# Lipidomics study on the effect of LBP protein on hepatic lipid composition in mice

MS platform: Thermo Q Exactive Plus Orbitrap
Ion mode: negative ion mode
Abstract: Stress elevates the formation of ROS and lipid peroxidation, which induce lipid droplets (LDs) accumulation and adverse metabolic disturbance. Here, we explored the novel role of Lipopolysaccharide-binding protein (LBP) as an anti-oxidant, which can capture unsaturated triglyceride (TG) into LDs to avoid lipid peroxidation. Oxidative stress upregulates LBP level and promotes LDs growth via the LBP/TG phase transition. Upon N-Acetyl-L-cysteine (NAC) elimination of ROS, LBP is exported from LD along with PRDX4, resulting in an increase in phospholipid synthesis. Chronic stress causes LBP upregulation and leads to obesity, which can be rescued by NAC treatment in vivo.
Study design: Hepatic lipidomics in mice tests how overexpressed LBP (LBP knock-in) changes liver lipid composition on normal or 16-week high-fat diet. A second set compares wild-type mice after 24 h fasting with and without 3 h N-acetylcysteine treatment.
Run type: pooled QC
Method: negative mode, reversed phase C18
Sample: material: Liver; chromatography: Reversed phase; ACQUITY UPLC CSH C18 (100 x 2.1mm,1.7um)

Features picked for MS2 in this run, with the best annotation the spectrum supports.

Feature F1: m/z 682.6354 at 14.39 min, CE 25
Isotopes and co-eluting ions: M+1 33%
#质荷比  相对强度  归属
636.6299  999  C41H82NO3- loss of CH2O2
301.2261  174
378.3728  81  C25H48NO-
280.0629  61
110.9285  59
346.8456  58
91.0908  51
282.1549  51
Call: Composition C42H84NO5-; not identified further. Likely class: Sphingolipids.

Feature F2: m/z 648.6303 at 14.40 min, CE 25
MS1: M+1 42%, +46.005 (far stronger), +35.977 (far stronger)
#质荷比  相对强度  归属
648.6300  999  C42H82NO3- (precursor)
392.3900  409  C26H50NO-
618.6199  121
237.2221  116  C16H29O-
263.2379  112  C18H31O-
366.3740  104  C24H48NO-
349.3474  94  C24H45O-
367.3581  77  C24H47O2-
408.3848  71  C26H50NO2-
616.6042  68
600.6091  44
266.2487  19  C17H32NO-
Call: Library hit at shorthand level: Cer 42:1;O2 | C42H83NO3 | [M-H]-. Belongs to ceramide.

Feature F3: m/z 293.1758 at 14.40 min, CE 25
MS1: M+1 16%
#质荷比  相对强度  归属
236.1050  999  C13H16O4-•
221.1543  682  C14H21O2- loss of C3H4O2
293.1775  479  C17H25O4- (precursor)
220.1467  153  C14H20O2-•
193.1589  124  C13H21O-
249.1866  78  C16H25O2- loss of CO2
Call: Composition C17H25O4-; not identified further.

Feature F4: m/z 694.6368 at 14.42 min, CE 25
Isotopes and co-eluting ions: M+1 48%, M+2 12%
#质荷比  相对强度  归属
648.6304  999  C42H82NO3- loss of CH2O2
392.3898  131  C26H50NO-
618.6207  45  C41H80NO2- loss of C2H4O3
263.2375  41  C18H31O-
Call: Composition C43H84NO5-; not identified further. Likely class: Sphingolipids.

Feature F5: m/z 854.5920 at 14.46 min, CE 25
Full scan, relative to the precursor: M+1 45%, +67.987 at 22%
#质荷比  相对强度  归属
303.2327  999  C20H31O2-
794.5687  625  C45H81NO8P- loss of C2H4O2
283.2647  359  C18H35O2-
508.3426  165
301.2356  132
279.2338  71
460.2991  62  C27H43NO3P-
719.1412  61
259.2431  60  C19H31-
692.4467  56
111.9236  53
307.2638  50  C20H35O2-
563.9725  49
Call: phosphatidylcholine; PC 18:0_20:4; C46H84NO8P; [M+HCOO]-. Double-bond positions are not determined.

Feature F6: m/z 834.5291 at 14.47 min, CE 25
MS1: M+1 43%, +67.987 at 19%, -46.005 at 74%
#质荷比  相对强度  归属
283.2640  999  C18H35O2-
303.2338  634
419.2571  558  C21H40O6P-
747.4912  540
152.9946  391
834.5251  368  C46H77NO10P- (precursor)
115.9197  337
766.5392  328
158.9746  300
437.2673  202  C21H42O7P-
301.2208  160
493.8285  138
583.3026  137  C30H48O9P-
475.1833  124
806.9935  121
Call: Composition C46H77NO10P-; not identified further. Likely class: Glycerophospholipids.

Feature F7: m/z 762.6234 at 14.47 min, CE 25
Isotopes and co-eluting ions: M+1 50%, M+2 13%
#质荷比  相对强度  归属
112.9846  999  C2H2NaO4-
327.2321  91  C22H31O2-
255.2331  65  C16H31O2-
Call: Composition C44H85NNaO7-; not identified further. Another ion of the same compound would help confirm this.

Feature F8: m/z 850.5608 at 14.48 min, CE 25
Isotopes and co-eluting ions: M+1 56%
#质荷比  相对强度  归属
327.2328  999  C22H31O2-
790.5380  969  C45H77NO8P- loss of C2H4O2
255.2336  589  C16H31O2-
283.2423  268  C21H31-
480.3071  196
168.0443  110
718.1932  88
710.8917  79
273.2265  78
Call: Head-group and chain ions give phosphatidylcholine: PC 16:0_22:6, C46H80NO8P, [M+HCOO]-. Double-bond positions are not determined.

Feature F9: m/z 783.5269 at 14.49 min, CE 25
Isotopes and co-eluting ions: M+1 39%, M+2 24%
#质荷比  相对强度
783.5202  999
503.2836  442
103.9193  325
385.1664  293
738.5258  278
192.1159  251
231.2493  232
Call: Unknown.

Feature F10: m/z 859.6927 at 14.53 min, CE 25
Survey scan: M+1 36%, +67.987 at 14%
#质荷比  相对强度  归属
799.6686  999  C46H92N2O6P- loss of C2H4O2
168.0422  92  C4H11NO4P-
301.2303  55
Call: sphingomyelin; SM 42:1;O2; C47H95N2O6P; [M+HCOO]-. Sum composition; the individual chains are not resolved.

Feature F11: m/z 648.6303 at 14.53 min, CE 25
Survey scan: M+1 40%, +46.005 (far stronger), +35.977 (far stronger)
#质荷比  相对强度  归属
648.6301  999  C42H82NO3- (precursor)
392.3898  394  C26H50NO-
618.6196  129
237.2219  112  C16H29O-
263.2376  108  C18H31O-
366.3737  103  C24H48NO-
349.3470  86  C24H45O-
408.3844  74  C26H50NO2-
616.6042  69
367.3577  69  C24H47O2-
600.6102  38
266.2485  18  C17H32NO-
Call: [M-H]- of Cer 42:1;O2, C42H83NO3; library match, given at the level the spectrum supports. Class: ceramide.

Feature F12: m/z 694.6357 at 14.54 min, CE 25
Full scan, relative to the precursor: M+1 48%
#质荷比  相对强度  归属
648.6303  999  C42H82NO3- loss of CH2O2
392.3891  136  C26H50NO-
618.6194  45  C41H80NO2- loss of C2H4O3
Call: Composition C43H84NO5-; not identified further. Likely class: Sphingolipids.

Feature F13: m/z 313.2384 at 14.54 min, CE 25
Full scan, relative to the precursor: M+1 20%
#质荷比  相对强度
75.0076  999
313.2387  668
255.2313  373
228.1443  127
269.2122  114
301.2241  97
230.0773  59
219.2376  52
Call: No confident match or formula.

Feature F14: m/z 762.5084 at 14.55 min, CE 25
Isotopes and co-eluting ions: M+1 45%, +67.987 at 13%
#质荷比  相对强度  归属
327.2327  999  C22H31O2-
112.9846  951
255.2328  819  C16H31O2-
762.5101  492  C43H73NO8P- (precursor)
283.2432  351  C21H31-
301.2273  209
452.2776  161  C21H43NO7P-
196.0374  79  C5H11NO5P-
140.0102  72
333.7780  65
159.0610  61
349.7837  59
84.9057  58
Call: Head-group and chain ions give phosphatidylethanolamine: PE 16:0_22:6, C43H74NO8P, [M-H]-. Chain lengths come from the fragments; sn-positions and double-bond positions are open.

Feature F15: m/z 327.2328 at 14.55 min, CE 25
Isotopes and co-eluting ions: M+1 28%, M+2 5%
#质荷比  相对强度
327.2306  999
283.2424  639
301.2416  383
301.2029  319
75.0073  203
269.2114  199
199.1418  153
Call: No annotation.

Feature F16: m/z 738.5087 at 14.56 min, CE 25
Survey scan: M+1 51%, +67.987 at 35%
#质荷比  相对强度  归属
303.2325  999  C20H31O2-
255.2321  442  C16H31O2-
738.5020  179  C41H73NO8P- (precursor)
278.8807  105
584.5460  100
713.7889  96
Call: [M-H]- of PE 36:4, C41H74NO8P.

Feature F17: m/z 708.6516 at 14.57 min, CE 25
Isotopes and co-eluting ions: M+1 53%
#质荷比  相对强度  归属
662.6462  999  C43H84NO3- loss of CH2O2
406.4057  116  C27H52NO-
301.2219  74
237.2218  52  C16H29O-
632.6301  48
380.3876  42
Call: Composition C44H86NO5-; not identified further. Likely class: Sphingolipids.

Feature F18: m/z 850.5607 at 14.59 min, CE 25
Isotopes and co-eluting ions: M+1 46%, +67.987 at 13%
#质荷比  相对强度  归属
790.5380  999  C45H77NO8P- loss of C2H4O2
327.2323  990  C22H31O2-
255.2338  557
283.2423  340  C21H31-
301.2097  199
480.3107  160  C30H42NO4-
168.0443  103  C11H6NO-
535.2343  92
145.9212  91
266.8677  86
Call: Level 3: PC 16:0_22:6 | C46H80NO8P | [M+HCOO]-. Chain lengths come from the fragments; sn-positions and double-bond positions are open.

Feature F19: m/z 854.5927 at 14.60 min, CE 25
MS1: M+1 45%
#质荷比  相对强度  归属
303.2323  999  C20H31O2-
794.5681  740  C45H81NO8P- loss of C2H4O2
283.2649  307  C18H35O2-
508.3395  144  C25H51NO7P-
168.0416  106
230.8815  95
510.2891  75
613.0101  74
Call: Lipid: PC 18:0_20:4 (C46H84NO8P, [M+HCOO]-). Chain lengths come from the fragments; sn-positions and double-bond positions are open.

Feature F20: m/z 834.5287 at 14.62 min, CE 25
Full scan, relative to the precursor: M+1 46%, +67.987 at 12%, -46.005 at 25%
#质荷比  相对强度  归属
283.2645  999  C18H35O2-
303.2316  672
747.4954  505  C43H72O8P- loss of C3H5NO2
419.2568  482  C21H40O6P-
766.5322  360
152.9950  245  C3H6O5P-
301.2368  232
301.2005  202
168.0400  147
327.2322  147  C22H31O2-
437.2686  138  C28H37O4-
812.6097  120
147.1451  106
188.1123  103
Call: Head-group and chain ions give phosphatidylserine: PS 18:0_22:6, C46H78NO10P, [M-H]-.
